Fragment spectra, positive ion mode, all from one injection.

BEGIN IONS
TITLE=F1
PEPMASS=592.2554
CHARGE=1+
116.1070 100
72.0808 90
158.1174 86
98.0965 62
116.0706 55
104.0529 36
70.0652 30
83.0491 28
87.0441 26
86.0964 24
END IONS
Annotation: The ion is C26H38N7O7S+. This ion alone may not settle the call. (p = 0.93). It comes off at 4.4 min.
Peaks:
- m/z 158.1174 C8H16NO2+
- m/z 116.1070 C6H14NO+
- m/z 116.0706 C5H10NO2+
- m/z 104.0529 C4H10NS+
- m/z 98.0965 C6H12N+
- m/z 87.0441 C4H7O2+
- m/z 86.0964 C5H12N+
- m/z 83.0491 C5H7O+
- m/z 72.0808 C4H10N+
- m/z 70.0652 C4H8N+

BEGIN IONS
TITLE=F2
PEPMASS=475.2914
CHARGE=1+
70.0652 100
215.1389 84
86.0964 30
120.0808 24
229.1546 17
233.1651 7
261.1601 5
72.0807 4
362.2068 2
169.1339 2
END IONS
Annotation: The ion is C25H39N4O5+. Class: Polypeptides. (p = 0.98). It comes off at 4.4 min.
Peaks:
- m/z 261.1601 C15H21N2O2+
- m/z 233.1651 C14H21N2O+
- m/z 229.1546 C11H21N2O3+
- m/z 215.1389 C10H19N2O3+
- m/z 120.0808 C8H10N+
- m/z 86.0964 C5H12N+
- m/z 72.0807 C4H10N+
- m/z 70.0652 C4H8N+

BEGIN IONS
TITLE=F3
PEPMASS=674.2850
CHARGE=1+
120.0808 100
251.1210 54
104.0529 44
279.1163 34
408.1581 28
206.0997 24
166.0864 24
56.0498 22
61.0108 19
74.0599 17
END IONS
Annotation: C32H44N5O9S+; most likely C32H43N5O9S as [M+H]+. No structure assigned. Class: Carboxylic acids and derivatives. (p = 0.98). It comes off at 4.4 min.
Peaks:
- m/z 408.1581 C19H26N3O5S+
- m/z 251.1210 C13H19N2OS+
- m/z 206.0997 C12H16NS+
- m/z 166.0864 C9H12NO2+
- m/z 120.0808 C8H10N+
- m/z 104.0529 C4H10NS+
- m/z 74.0599 C3H8NO+
- m/z 61.0108 C2H5S+
- m/z 56.0498 C3H6N+
Chance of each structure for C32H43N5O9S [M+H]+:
- CSCCC(N)C(=O)NC(Cc1ccccc1)C(=O)NC(CCC(=O)O)C(=O)NC(C(=O)NC(Cc1ccccc1)C(=O)O)C(C)O (in silico): 21%
- not listed: 79%

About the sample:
Organism or sample type: Homo sapiens
Instrument: Q Exactive
Clinical group: cystic fibrosis
Treatment: before Trikafta
Study: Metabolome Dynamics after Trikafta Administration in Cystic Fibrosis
Keywords: Cystic fibrosis, TRIKAFTA
